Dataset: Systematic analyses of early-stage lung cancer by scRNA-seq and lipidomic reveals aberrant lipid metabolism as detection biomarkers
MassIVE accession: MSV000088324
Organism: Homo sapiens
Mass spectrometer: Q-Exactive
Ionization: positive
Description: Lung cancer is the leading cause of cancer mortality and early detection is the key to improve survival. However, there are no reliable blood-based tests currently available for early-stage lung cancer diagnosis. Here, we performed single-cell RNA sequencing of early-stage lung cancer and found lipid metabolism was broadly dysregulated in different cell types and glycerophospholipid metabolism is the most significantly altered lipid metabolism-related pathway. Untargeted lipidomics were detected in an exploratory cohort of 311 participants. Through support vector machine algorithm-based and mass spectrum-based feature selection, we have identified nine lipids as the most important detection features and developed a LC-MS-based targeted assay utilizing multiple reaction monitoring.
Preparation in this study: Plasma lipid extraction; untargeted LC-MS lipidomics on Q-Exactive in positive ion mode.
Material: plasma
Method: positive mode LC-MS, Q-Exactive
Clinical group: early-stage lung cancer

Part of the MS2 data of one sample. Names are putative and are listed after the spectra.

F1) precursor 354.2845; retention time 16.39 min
**Major (>50%)** 103.076 [C5H11O2+]
**Moderate (10-50%)** 59.050 [C3H7O+], 87.045 [C4H7O2+]
**Minor (<10%)** 175.133 [C9H19O3+], 101.097, 119.070, 89.060, 163.133, 104.079, 354.284 [precursor]
F2) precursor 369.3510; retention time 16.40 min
**Major (>50%)** 369.351 [precursor]
**Moderate (10-50%)** 147.117 [C11H15+], 161.133 [C12H17+], 95.086 [C7H11+], 81.071 [C6H9+], 109.102 [C8H13+], 135.117 [C10H15+], 149.133 [C11H17+], 83.086 [C6H11+], 133.101 [C10H13+], 175.148 [C13H19+], 107.086 [C8H11+], 121.102 [C9H13+], 69.071 [C5H9+], 93.070 [C7H9+], 123.117 [C9H15+], 105.070 [C8H9+], 215.179 [C16H23+]
F3) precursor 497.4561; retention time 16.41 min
**Major (>50%)** 71.086 [C5H11+], 57.071 [C4H9+], 85.102 [C6H13+], 101.060 [C5H9O2+], 129.055 [C6H9O3+]
**Moderate (10-50%)** 111.044 [C6H7O2+], 147.065 [C6H11O4+], 297.243 [C18H33O3+], 311.257 [C19H35O3+], 99.117 [C7H15+]
**Minor (<10%)** 91.931, 113.133 [C8H17+], 83.050 [C5H7O+], 55.055 [C4H7+], 329.269, 127.148, 59.061, 497.459 [precursor]
F4) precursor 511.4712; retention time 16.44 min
**Major (>50%)** 71.086 [C5H11+], 57.071 [C4H9+], 85.102 [C6H13+]
**Moderate (10-50%)** 129.055 [C6H9O3+], 147.065 [C6H11O4+], 101.060 [C5H9O2+], 111.044 [C6H7O2+], 311.258 [C19H35O3+]
**Minor (<10%)** 99.117 [C7H15+], 91.934, 113.133 [C8H17+], 329.268 [C19H37O4+], 83.050 [C5H7O+], 55.055, 59.061, 127.148, 91.927, 69.070
F5) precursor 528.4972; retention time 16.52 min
**Major (>50%)** 71.086 [C5H11+], 57.071 [C4H9+], 85.102 [C6H13+]
**Moderate (10-50%)** 311.258, 111.044 [C6H7O2+], 129.055 [C6H9O3+], 101.060 [C5H9O2+], 147.065 [C6H11O4+], 511.473 [C32H63O4+], 329.268 [C19H37O4+], 99.118 [C7H15+]
**Minor (<10%)** 91.932, 88.113, 512.472 [C31H62NO4+], 83.050, 111.117, 59.061, 272.931
F6) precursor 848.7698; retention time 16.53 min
**Major (>50%)** 575.504 [C37H67O4+], 551.504 [C35H67O4+], 95.086 [C7H11+]
**Moderate (10-50%)** 81.071 [C6H9+], 67.055 [C5H7+], 71.086 [C5H11+], 549.488 [C35H65O4+], 69.071 [C5H9+], 83.086 [C6H11+], 109.102 [C8H13+], 576.506, 85.102 [C6H13+], 577.519 [C37H69O4+], 97.102 [C7H13+], 93.070 [C7H9+], 121.102 [C9H13+]
**Minor (<10%)** 123.117 [C9H15+], 552.510
F7) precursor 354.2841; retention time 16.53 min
**Major (>50%)** 103.076 [C5H11O2+]
**Moderate (10-50%)** 59.050 [C3H7O+], 87.045 [C4H7O2+]
**Minor (<10%)** 175.133 [C9H19O3+], 101.097, 119.071, 163.133, 354.285 [precursor], 89.060, 104.079
F8) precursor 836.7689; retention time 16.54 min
**Major (>50%)** 537.488 [C34H65O4+], 563.503 [C36H67O4+], 95.086 [C7H11+], 577.519 [C37H69O4+]
**Moderate (10-50%)** 81.071 [C6H9+], 184.073, 59.061, 83.086 [C6H11+], 69.071 [C5H9+], 109.102 [C8H13+], 71.086 [C5H11+], 67.055 [C5H7+], 97.102 [C7H13+], 85.102 [C6H13+], 564.508, 123.117 [C9H15+], 578.524, 538.490
F9) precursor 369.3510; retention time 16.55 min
**Major (>50%)** 369.352 [precursor]
**Moderate (10-50%)** 147.117 [C11H15+], 161.133 [C12H17+], 81.071 [C6H9+], 95.086 [C7H11+], 109.102 [C8H13+], 135.117 [C10H15+], 149.133 [C11H17+], 83.086 [C6H11+], 107.086 [C8H11+], 121.101 [C9H13+], 105.070 [C8H9+], 175.148 [C13H19+], 119.086 [C9H11+], 123.117 [C9H15+], 93.070 [C7H9+], 69.071 [C5H9+], 133.101 [C10H13+]
F10) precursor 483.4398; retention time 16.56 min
**Major (>50%)** 71.086 [C5H11+], 57.071 [C4H9+], 85.102 [C6H13+], 111.045 [C6H7O2+]
**Moderate (10-50%)** 101.060 [C5H9O2+], 147.065 [C6H11O4+], 129.055 [C6H9O3+], 297.243 [C18H33O3+], 91.934
**Minor (<10%)** 91.928, 59.061, 83.050 [C5H7O+], 113.133 [C8H17+], 310.165, 97.101 [C7H13+]
F11) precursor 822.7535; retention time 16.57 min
**Major (>50%)** 549.488 [C35H65O4+], 523.472 [C33H63O4+]
**Moderate (10-50%)** 95.086 [C7H11+], 577.519 [C37H69O4+], 71.086 [C5H11+], 551.503 [C35H67O4+], 81.071 [C6H9+], 83.086 [C6H11+], 67.055 [C5H7+], 69.071 [C5H9+], 85.102 [C6H13+], 550.492, 109.102 [C8H13+], 97.102 [C7H13+], 524.477, 123.117 [C9H15+]
**Minor (<10%)** 93.071 [C7H9+], 121.102 [C9H13+]
F12) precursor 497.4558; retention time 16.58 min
**Major (>50%)** 71.086 [C5H11+], 57.071 [C4H9+], 85.102 [C6H13+]
**Moderate (10-50%)** 101.060 [C5H9O2+], 129.055 [C6H9O3+], 147.065 [C6H11O4+], 111.044 [C6H7O2+], 297.242 [C18H33O3+], 311.258 [C19H35O3+], 99.117 [C7H15+], 91.933
**Minor (<10%)** 83.050 [C5H7O+], 113.133 [C8H17+], 315.254 [C18H35O4+], 329.268 [C19H37O4+], 55.055 [C4H7+], 497.459 [precursor], 87.045

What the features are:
F1 (354.2845): C17H40NO6+; most likely C17H36O6 as [M+NH4]+. No structure assigned. Class: Organooxygen compounds.
Possible structures for C17H36O6 [M+NH4]+ (probability): CCCCOCCOCCOCOCCOCCOCCCC, p=0.42; something else, p=0.58
F2 (369.3510): The ion is C27H45+. Class: Steroids and steroid derivatives. May be an in-source fragment.
F3 (497.4561): The ion is C31H61O4+. Class: Fatty Acyls.
F4 (511.4712): The ion is C32H63O4+. Class: Fatty Acyls.
F5 (528.4972): C32H66NO4+; most likely C32H62O4 as [M+NH4]+. No structure assigned. Class: Fatty Acyls.
Possible structures for C32H62O4 [M+NH4]+ (probability): bis(11-methyldodecyl) hexanedioate, CC(C)CCCCCCCCCCOC(=O)CCCCC(=O)OCCCCCCCCCCC(C)C, p=0.23; ditridecyl hexanedioate, CCCCCCCCCCCCCOC(=O)CCCCC(=O)OCCCCCCCCCCCCC, p=0.06; bis(3-butylnonyl) hexanedioate, CCCCCCC(CCCC)CCOC(=O)CCCCC(=O)OCCC(CCCC)CCCCCC, p=0.05; something else, p=0.66
F6 (848.7698): triacylglycerol; TG 50:2; C53H98O6; [M+NH4]+. Only the total of carbons and double bonds is known.
F7 (354.2841): C17H40NO6+; most likely C17H36O6 as [M+NH4]+. No structure assigned. Class: Organooxygen compounds.
Possible structures for C17H36O6 [M+NH4]+ (probability): CCCCOCCOCCOCOCCOCCOCCCC, p=0.42; something else, p=0.58
F8 (836.7689): [M+NH4]+ of TG 49:1, C52H98O6 (rule-based lipid annotation).
F9 (369.3510): The ion is C27H45+. Class: Steroids and steroid derivatives. May be an in-source fragment.
F10 (483.4398): C30H59O4+; most likely C30H58O4 as [M+H]+. No structure assigned. Class: Fatty Acyls.
Possible structures for C30H58O4 [M+H]+ (probability): bis(10-methylundecyl) hexanedioate, CC(C)CCCCCCCCCOC(=O)CCCCC(=O)OCCCCCCCCCC(C)C, p=0.24; didodecyl hexanedioate, CCCCCCCCCCCCOC(=O)CCCCC(=O)OCCCCCCCCCCCC, p=0.09; bis(2-ethyldecyl) hexanedioate, CCCCCCCCC(CC)COC(=O)CCCCC(=O)OCC(CC)CCCCCCCC, p=0.05; bis(2-butyloctyl) hexanedioate, CCCCCCC(CCCC)COC(=O)CCCCC(=O)OCC(CCCC)CCCCCC, p=0.04; something else, p=0.58
F11 (822.7535): triacylglycerol; TG 48:1; C51H96O6; [M+NH4]+. Only the total of carbons and double bonds is known.
F12 (497.4558): The ion is C31H61O4+. Class: Fatty Acyls.
